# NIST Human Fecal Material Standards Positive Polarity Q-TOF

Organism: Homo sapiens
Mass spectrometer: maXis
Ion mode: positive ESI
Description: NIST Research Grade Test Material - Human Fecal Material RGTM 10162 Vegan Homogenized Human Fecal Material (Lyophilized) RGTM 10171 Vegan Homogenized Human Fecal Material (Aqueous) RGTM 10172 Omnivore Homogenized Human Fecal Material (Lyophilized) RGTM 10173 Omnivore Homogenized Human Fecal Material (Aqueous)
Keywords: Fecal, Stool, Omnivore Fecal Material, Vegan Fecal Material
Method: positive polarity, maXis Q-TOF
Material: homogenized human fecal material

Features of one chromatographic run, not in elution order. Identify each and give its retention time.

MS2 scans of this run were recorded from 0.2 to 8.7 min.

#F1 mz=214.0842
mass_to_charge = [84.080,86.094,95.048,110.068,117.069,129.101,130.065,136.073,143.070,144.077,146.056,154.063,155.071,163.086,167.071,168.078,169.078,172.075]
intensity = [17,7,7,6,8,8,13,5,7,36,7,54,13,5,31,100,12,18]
annotation = ["","","C6H7O+ (C7H5NO lost)","","C9H9+ (C4H3NO2 lost)","","","","","","","C11H8N+ (C2H4O2 lost)","C11H9N+•","","C12H9N+•","C12H10N+ (CH2O2 lost)","",""]
-> Likely formula C13H11NO2 ([M+H]+, ion C13H12NO2+). Confidence 0.91. Elutes at 103 s.
Structure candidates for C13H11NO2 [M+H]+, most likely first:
5-(1H-indol-3-yl)penta-2,4-dienoic acid, O=C(O)C=CC=Cc1c[nH]c2ccccc12 7%
2-(3H-pyrrolo[1,2-a]indol-3-yl)acetic acid, O=C(O)CC1C=Cn2c1cc1ccccc12 5%
something else 88%

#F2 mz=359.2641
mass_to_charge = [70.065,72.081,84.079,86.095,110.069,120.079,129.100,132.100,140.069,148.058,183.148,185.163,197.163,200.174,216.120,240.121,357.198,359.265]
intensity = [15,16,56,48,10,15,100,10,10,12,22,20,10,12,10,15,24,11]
annotation = ["C4H8N+","C4H10N+","C5H10N+","C5H12N+","","C8H10N+","C6H13N2O+","C6H14NO2+","C7H10NO2+","C5H10NO4+","C10H19N2O+ (C7H16N2O3 lost)","C10H21N2O+ (C7H14N2O3 lost)","C11H21N2O+ (C6H14N2O3 lost)","C10H22N3O+ (C7H13NO3 lost)","C10H18NO4+ (C7H17N3 lost)","","","C17H35N4O4+ precursor"]
-> Likely formula C17H34N4O4 ([M+H]+, ion C17H35N4O4+). Confidence 0.99. Elutes at 42 s.
Structure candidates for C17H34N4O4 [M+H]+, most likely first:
Lys-Val-Ile, CCC(C)C(NC(=O)C(NC(=O)C(N)CCCCN)C(C)C)C(=O)O 7%
Lys-Val-Leu, CC(C)CC(NC(=O)C(NC(=O)C(N)CCCCN)C(C)C)C(=O)O 4%
Val-Lys-Ile, CCC(C)C(NC(=O)C(CCCCN)NC(=O)C(N)C(C)C)C(=O)O 3%
something else 86%

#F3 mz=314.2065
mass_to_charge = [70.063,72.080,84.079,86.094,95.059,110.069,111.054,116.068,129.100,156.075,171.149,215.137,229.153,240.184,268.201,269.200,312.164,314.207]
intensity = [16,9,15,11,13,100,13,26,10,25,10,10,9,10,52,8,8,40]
annotation = ["C4H8N+","C4H10N+","C5H10N+","C5H12N+","C5H7N2+","C5H8N3+","C5H7N2O+","","C6H13N2O+ (C9H15NO3 lost)","C6H10N3O2+ (C9H18O2 lost)","","C10H19N2O3+ (C5H9NO lost)","C11H21N2O3+ (C4H7NO lost)","","C14H26N3O2+ (CH2O2 lost)","","","C15H28N3O4+ precursor"]
-> Composition C15H28N3O4+; not identified further. Likely class: Carboxylic acids and derivatives. Confidence 0.99. Elutes at 62 s.

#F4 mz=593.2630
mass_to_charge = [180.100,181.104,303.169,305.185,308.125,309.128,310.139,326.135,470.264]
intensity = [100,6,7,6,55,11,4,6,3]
annotation = ["C10H14NO2+","","","","C19H18NO3+","","","C19H20NO4+",""]
-> Composition C34H38N2NaO6+; not identified further. This ion alone may not settle the call. Confidence 0.97. Elutes at 285 s.

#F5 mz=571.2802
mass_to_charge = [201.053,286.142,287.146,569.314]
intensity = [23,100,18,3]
annotation = ["C12H9O3+","C17H20NO3+","",""]
-> Composition C34H39N2O6+; not identified further. Likely class: Benzodioxoles. Confidence 1.00. Elutes at 286 s.

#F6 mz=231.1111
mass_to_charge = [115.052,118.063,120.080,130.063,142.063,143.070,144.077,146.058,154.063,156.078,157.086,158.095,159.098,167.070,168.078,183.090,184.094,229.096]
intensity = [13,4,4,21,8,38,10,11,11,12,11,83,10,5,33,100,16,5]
annotation = ["C9H7+ (C4H8N2O2 lost)","","","C9H8N+ (C4H7NO2 lost)","C10H8N+ (C3H7NO2 lost)","C10H9N+•","","C9H8NO+ (C4H7NO lost)","C11H8N+ (C2H7NO2 lost)","C11H10N+ (C2H5NO2 lost)","C11H11N+•","C11H12N+ (C2H3NO2 lost)","","","C12H10N+ (CH5NO2 lost)","C12H11N2+ (CH4O2 lost)","",""]
-> Composition C13H15N2O2+; not identified further. Confidence 1.00. Elutes at 143 s.

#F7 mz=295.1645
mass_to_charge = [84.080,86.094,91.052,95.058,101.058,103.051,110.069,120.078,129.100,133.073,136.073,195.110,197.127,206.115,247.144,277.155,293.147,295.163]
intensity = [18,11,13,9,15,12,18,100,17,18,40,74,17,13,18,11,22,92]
annotation = ["C5H10N+","","C7H7+","","C5H9O2+ (C10H14N2O2 lost)","","","C8H10N+ (C7H13NO4 lost)","C6H13N2O+ (C9H10O3 lost)","C8H9N2+ (C7H14O4 lost)","C8H10NO+ (C7H13NO3 lost)","C10H15N2O2+ (C5H8O2 lost)","C10H17N2O2+ (C5H6O2 lost)","C12H16NO2+ (C3H7NO2 lost)","","","","C15H23N2O4+ precursor"]
-> Composition C15H23N2O4+; not identified further. Confidence 0.94. Elutes at 139 s.

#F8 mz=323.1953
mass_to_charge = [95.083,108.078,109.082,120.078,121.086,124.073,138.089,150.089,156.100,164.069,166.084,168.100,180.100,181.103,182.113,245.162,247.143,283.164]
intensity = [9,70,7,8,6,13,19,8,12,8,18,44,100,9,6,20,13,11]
annotation = ["","C7H10N+","","C8H10N+","","C7H10NO+ (C10H17NO3 lost)","C8H12NO+ (C9H15NO3 lost)","C9H12NO+ (C8H15NO3 lost)","C8H14NO2+ (C9H13NO2 lost)","C9H10NO2+ (C8H17NO2 lost)","C9H12NO2+ (C8H15NO2 lost)","C9H14NO2+ (C8H13NO2 lost)","C10H14NO2+ (C7H13NO2 lost)","","","C15H21N2O+ (C2H6O3 lost)","C14H19N2O2+ (C3H8O2 lost)","C14H23N2O4+ (C3H4 lost)"]
-> Ion formula probably C17H27N2O4+. Confidence 0.64. Elutes at 199 s.

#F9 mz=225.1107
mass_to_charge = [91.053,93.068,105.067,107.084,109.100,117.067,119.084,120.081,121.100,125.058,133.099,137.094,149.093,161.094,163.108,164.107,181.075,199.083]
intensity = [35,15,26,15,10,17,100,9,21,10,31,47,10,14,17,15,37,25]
annotation = ["C7H7+ (C5H10O4 lost)","C7H9+ (C5H8O4 lost)","","C8H11+ (C4H6O4 lost)","C8H13+ (C4H4O4 lost)","C9H9+ (C3H8O4 lost)","C9H11+ (C3H6O4 lost)","","C9H13+ (C3H4O4 lost)","C7H9O2+ (C5H8O2 lost)","C10H13+ (C2H4O4 lost)","C9H13O+ (C3H4O3 lost)","","C11H13O+ (CH2O2 + H2O lost)","","","",""]
-> Composition C12H17O4+; not identified further. Confidence 1.00. Elutes at 170 s.

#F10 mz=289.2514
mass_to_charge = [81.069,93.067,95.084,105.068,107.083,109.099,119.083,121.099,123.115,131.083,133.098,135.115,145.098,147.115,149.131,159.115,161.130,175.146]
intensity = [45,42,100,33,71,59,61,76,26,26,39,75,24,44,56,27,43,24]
annotation = ["C6H9+","","C7H11+ (C13H22O lost)","C8H9+ (C12H24O lost)","C8H11+ (C12H22O lost)","C8H13+ (C12H20O lost)","C9H11+ (C11H22O lost)","C9H13+ (C11H20O lost)","C9H15+ (C11H18O lost)","C10H11+ (C10H22O lost)","","C10H15+ (C10H18O lost)","","C11H15+ (C9H18O lost)","C11H17+ (C9H16O lost)","C12H15+ (C8H18O lost)","C12H17+ (C8H16O lost)","C13H19+ (C7H14O lost)"]
-> Composition C20H33O+; not identified further. Confidence 1.00. Elutes at 337 s.

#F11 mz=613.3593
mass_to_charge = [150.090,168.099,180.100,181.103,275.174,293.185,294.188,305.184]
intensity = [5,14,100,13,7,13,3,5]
annotation = ["C9H12NO+","C9H14NO2+","C10H14NO2+","","C21H23+","","","C17H25N2O3+"]
-> Composition C33H49N4O7+; not identified further. Likely class: Tetrapyrroles and derivatives. Confidence 0.92. Elutes at 247 s.

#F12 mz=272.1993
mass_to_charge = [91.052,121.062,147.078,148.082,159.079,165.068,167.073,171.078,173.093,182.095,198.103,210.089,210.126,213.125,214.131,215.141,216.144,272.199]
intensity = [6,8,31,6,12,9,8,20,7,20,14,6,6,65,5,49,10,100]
annotation = ["C7H7+ (C11H19NO lost)","","C10H11O+ (C8H15N lost)","","C11H11O+ (C7H15N lost)","","","C12H11O+ (C6H15N lost)","C12H13O+ (C6H13N lost)","","C14H14O+•","","C15H16N+ (C3H10O lost)","C15H17O+ (C3H9N lost)","","C15H19O+ (C3H7N lost)","","C18H26NO+ precursor"]
-> Composition C18H26NO+; not identified further. Likely class: Morphinans. Confidence 1.00. Elutes at 212 s.

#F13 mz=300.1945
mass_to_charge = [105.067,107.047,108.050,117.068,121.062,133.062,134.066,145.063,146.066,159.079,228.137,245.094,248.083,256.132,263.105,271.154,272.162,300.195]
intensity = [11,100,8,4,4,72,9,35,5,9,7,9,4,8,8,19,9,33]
annotation = ["","C7H7O+ (C12H19NO lost)","","","","C9H9O+ (C10H17NO lost)","","C10H9O+ (C9H17NO lost)","","C11H11O+ (C8H15NO lost)","C15H18NO+ (C4H8O lost)","","","C16H18NO2+ (C3H8 lost)","","C17H21NO2+•","C17H22NO2+ (C2H4 lost)","C19H26NO2+ precursor"]
-> Composition C19H26NO2+; not identified further. Confidence 0.97. Elutes at 236 s.

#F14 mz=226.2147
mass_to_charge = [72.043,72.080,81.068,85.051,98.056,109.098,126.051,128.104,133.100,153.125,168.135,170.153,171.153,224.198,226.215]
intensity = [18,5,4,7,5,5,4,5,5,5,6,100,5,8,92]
annotation = ["C3H6NO+ (C11H22 lost)","C4H10N+ (C10H18O lost)","C6H9+ (C8H19NO lost)","","","","","C7H14NO+ (C7H14 lost)","","C10H17O+ (C4H11N lost)","C10H18NO+ (C4H10 lost)","C10H20NO+ (C4H8 lost)","","","C14H28NO+ precursor"]
-> Likely formula C14H27NO ([M+H]+, ion C14H28NO+). Confidence 0.93. Elutes at 330 s.

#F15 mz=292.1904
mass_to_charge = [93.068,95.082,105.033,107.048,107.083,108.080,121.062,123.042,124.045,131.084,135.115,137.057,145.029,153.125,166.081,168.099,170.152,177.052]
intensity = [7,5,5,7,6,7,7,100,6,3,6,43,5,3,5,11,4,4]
annotation = ["C7H9+ (C10H17NO3 lost)","","C7H5O+ (C10H21NO2 lost)","C7H7O+ (C10H19NO2 lost)","C8H11+ (C9H15NO3 lost)","C7H10N+ (C10H16O3 lost)","","C7H7O2+ (C10H19NO lost)","","","C10H15+ (C7H11NO3 lost)","","","","","C9H14NO2+ (C8H12O lost)","",""]
-> Composition C17H26NO3+; not identified further. Confidence 0.99. Elutes at 271 s.
Structure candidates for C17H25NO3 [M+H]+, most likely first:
N-[(3,4-dihydroxyphenyl)methyl]-8-methylnon-6-enamide, CC(C)C=CCCCCC(=O)NCc1ccc(O)c(O)c1 27%
C=CCCCCCCCC(=O)NCc1ccc(O)c(O)c1 (in silico) 4%
something else 69%

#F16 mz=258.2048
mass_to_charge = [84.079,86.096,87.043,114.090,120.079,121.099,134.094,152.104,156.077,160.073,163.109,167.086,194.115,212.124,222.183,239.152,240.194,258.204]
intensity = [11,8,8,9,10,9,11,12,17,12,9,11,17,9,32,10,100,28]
annotation = ["C5H10N+ (C9H18O3 lost)","C5H12N+ (C9H16O3 lost)","C4H7O2+ (C10H21NO lost)","C6H12NO+ (C8H16O2 lost)","C8H10N+ (C6H18O3 lost)","C9H13+ (C5H15NO3 lost)","C9H12N+ (C5H16O3 lost)","","","","C11H15O+ (C3H13NO2 lost)","","","","C14H24NO+ (2 H2O lost)","","C14H26NO2+ (H2O lost)","C14H28NO3+ precursor"]
-> Likely formula C14H27NO3 ([M+H]+, ion C14H28NO3+). Confidence 0.77. Elutes at 165 s.

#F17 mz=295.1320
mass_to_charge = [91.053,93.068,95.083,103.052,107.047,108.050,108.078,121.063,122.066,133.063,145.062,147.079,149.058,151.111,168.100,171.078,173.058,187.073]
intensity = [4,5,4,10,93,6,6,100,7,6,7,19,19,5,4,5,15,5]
annotation = ["C7H7+","C7H9+","","C8H7+ (C11H12O3 lost)","C7H7O+ (C12H12O2 lost)","","","C8H9O+ (C11H10O2 lost)","","C9H9O+ (C10H10O2 lost)","","C10H11O+ (C9H8O2 lost)","C9H9O2+ (C10H10O lost)","","","C12H11O+ (C7H8O2 lost)","C11H9O2+ (C8H10O lost)","C12H11O2+ (C7H8O lost)"]
-> Composition C19H19O3+; not identified further. Confidence 1.00. Elutes at 256 s.

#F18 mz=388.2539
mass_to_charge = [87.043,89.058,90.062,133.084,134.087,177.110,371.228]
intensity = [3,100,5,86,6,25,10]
annotation = ["","C4H9O2+ from *CCOCCO","","C6H13O3+ from *CCOCCOCCO","","C8H17O4+ from *CCOCCOCCOCCO",""]
-> C16H34O9, seen as [M+NH4]+; assigned to Octaethylene glycol, OCCOCCOCCOCCOCCOCCOCCOCCO. Likely class: Organooxygen compounds. Confidence 0.90. Elutes at 159 s.
Structure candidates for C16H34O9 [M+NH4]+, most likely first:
Octaethylene glycol, OCCOCCOCCOCCOCCOCCOCCOCCO 90%
something else 10%

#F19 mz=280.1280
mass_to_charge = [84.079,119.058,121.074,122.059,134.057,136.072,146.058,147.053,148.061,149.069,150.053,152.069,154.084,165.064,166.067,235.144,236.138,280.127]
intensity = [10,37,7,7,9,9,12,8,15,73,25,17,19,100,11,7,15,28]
annotation = ["C5H10N+ (C8H8N2O4 lost)","C7H7N2+ (C6H11NO4 lost)","C7H9N2+ (C6H9NO4 lost)","C7H8NO+ (C6H10N2O3 lost)","C8H8NO+ (C5H10N2O3 lost)","","C9H8NO+ (C4H10N2O3 lost)","C8H7N2O+ (C5H11NO3 lost)","C8H8N2O+•","C8H9N2O+ (C5H9NO3 lost)","C8H8NO2+ (C5H10N2O2 lost)","C8H10NO2+ (C5H8N2O2 lost)","C8H12NO2+ (C5H6N2O2 lost)","C8H9N2O2+ (C5H9NO2 lost)","","","C12H18N3O2+ (CO2 lost)","C13H18N3O4+ precursor"]
-> Composition C13H18N3O4+; not identified further. Confidence 0.93. Elutes at 139 s.
Structure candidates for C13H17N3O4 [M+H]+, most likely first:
Cc1ncc(CO)c(C=NN2CCCC2C(=O)O)c1O (in silico) 12%
something else 88%

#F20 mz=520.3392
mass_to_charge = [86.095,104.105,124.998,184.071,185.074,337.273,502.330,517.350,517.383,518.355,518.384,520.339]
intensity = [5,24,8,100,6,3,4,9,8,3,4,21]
annotation = ["C5H12N+","C5H14NO+","C2H6O4P+","C5H15NO4P+","","","","","","","","C26H51NO7P+ precursor"]
-> [M+H]+ of LPC 18:2, C26H50NO7P (rule-based lipid annotation). The chain is known only by its carbons and double bonds. Elutes at 318 s.

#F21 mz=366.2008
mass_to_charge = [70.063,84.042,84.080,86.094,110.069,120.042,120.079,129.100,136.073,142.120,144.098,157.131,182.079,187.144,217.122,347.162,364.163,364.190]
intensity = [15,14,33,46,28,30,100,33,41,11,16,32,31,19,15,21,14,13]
annotation = ["C4H8N+","C4H6NO+","C5H10N+","C5H12N+","C5H8N3+","C7H6NO+","C8H10N+","C6H13N2O+","C8H10NO+","C8H16NO+","","C8H17N2O+","C9H12NO3+ (C9H16N2O2 lost)","","","","",""]
-> Likely formula C18H27N3O5 ([M+H]+, ion C18H28N3O5+). Likely class: Polypeptides. Confidence 0.94. Elutes at 139 s.
Structure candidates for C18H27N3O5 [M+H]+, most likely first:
Ala-Leu-Tyr, CC(C)CC(NC(=O)C(C)N)C(=O)NC(Cc1ccc(O)cc1)C(=O)O 7%
Leu-Ala-Tyr, CC(C)CC(N)C(=O)NC(C)C(=O)NC(Cc1ccc(O)cc1)C(=O)O 6%
Ile-Ala-Tyr, CCC(C)C(N)C(=O)NC(C)C(=O)NC(Cc1ccc(O)cc1)C(=O)O 5%
Ala-Ile-Tyr, CCC(C)C(NC(=O)C(C)N)C(=O)NC(Cc1ccc(O)cc1)C(=O)O 4%
Leu-Ser-Phe, CC(C)CC(N)C(=O)NC(CO)C(=O)NC(Cc1ccccc1)C(=O)O 3%
something else 75%

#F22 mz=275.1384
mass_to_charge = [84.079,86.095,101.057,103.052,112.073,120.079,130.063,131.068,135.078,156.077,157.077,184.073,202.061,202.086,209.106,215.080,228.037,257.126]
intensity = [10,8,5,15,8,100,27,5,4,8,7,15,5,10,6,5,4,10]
annotation = ["C5H10N+ (C10H9NO3 lost)","C5H12N+ (C10H7NO3 lost)","C5H9O2+ (C10H10N2O lost)","","C6H10NO+ (C9H9NO2 lost)","C8H10N+ (C7H9NO3 lost)","C9H8N+ (C6H11NO3 lost)","","C9H11O+ (C6H8N2O2 lost)","","","C12H10NO+ (C3H9NO2 lost)","","","","C12H11N2O2+ (C3H8O lost)","","C15H17N2O2+ (H2O lost)"]
-> Likely formula C15H18N2O3 ([M+H]+, ion C15H19N2O3+). Confidence 0.83. Elutes at 156 s.

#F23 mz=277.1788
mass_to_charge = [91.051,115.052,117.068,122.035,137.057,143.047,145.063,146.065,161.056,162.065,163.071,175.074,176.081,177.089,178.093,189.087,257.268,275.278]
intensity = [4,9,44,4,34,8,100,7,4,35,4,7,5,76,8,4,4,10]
annotation = ["","C9H7+ (C8H18O3 lost)","C9H9+ (C8H16O3 lost)","","C8H9O2+ (C9H16O lost)","C10H7O+ (C7H18O2 lost)","C10H9O+ (C7H16O2 lost)","","","C10H10O2+•","","C11H11O2+ (C6H14O lost)","","C11H13O2+ (C6H12O lost)","","","",""]
-> Composition C17H25O3+; not identified further. Likely class: Phenols. Confidence 1.00. Elutes at 272 s.

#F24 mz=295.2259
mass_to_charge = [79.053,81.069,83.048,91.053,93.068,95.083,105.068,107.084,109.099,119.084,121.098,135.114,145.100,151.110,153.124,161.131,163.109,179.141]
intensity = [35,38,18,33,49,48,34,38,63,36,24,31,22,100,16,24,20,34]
annotation = ["C6H7+","C6H9+","C5H7O+","C7H7+","C7H9+","C7H11+","C8H9+ (C10H22O3 lost)","C8H11+ (C10H20O3 lost)","C8H13+ (C10H18O3 lost)","C9H11+ (C9H20O3 lost)","","C10H15+ (C8H16O3 lost)","C11H13+ (C7H18O3 lost)","C10H15O+ (C8H16O2 lost)","","C12H17+ (C6H14O3 lost)","","C12H19O+ (C6H12O2 lost)"]
-> Likely formula C18H30O3 ([M+H]+, ion C18H31O3+). Confidence 0.92. Elutes at 339 s.

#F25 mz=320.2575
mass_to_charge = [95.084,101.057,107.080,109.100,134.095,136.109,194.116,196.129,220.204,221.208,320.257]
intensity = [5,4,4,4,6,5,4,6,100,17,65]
annotation = ["C7H11+","","","","C9H12N+ (C11H22O2 lost)","C9H14N+ (C11H20O2 lost)","C11H16NO2+ (C9H18 lost)","","C15H26N+ (C5H8O2 lost)","","C20H34NO2+ precursor"]
-> Composition C20H34NO2+; not identified further. Confidence 1.00. Elutes at 257 s.

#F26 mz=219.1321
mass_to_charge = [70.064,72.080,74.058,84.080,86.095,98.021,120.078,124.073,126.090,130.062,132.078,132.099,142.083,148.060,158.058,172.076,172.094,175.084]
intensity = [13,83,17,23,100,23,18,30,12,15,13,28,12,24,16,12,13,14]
annotation = ["C4H8N+ (C5H11NO4 lost)","C4H10N+ (C5H9NO4 lost)","C3H8NO+ (C6H11NO3 lost)","C5H10N+ (C4H9NO4 lost)","C5H12N+ (C4H7NO4 lost)","","","","C7H12NO+ (C2H7NO3 lost)","","","C6H14NO2+ (C3H5NO2 lost)","","C5H10NO4+ (C4H9N lost)","","","C8H14NO3+ (CH5NO lost)",""]
-> Likely formula C9H18N2O4 ([M+H]+, ion C9H19N2O4+). Likely class: Carboxylic acids and derivatives. Confidence 0.95. Elutes at 30 s.
Structure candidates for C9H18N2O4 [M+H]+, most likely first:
Serylleucine, CC(C)CC(NC(=O)C(N)CO)C(=O)O 7%
Ser-Ile, CCC(C)C(NC(=O)C(N)CO)C(=O)O 4%
Leu-Ser, CC(C)CC(N)C(=O)NC(CO)C(=O)O 3%
something else 86%

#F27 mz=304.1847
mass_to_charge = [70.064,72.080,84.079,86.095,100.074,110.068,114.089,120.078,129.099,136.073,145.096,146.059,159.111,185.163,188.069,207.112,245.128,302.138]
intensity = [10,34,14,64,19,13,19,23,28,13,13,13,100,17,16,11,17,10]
annotation = ["C4H8N+","C4H10N+","C5H10N+","C5H12N+","C5H10NO+","","","C8H10N+ (C5H16N2O5 lost)","","C8H10NO+ (C5H16N2O4 lost)","C6H13N2O2+ (C7H13NO3 lost)","C9H8NO+ (C4H18N2O4 lost)","C7H15N2O2+ (C6H11NO3 lost)","C10H21N2O+ (C3H5NO4 lost)","","","",""]
-> Likely formula C13H25N3O5 ([M+H]+, ion C13H26N3O5+). Confidence 0.92. Elutes at 51 s.
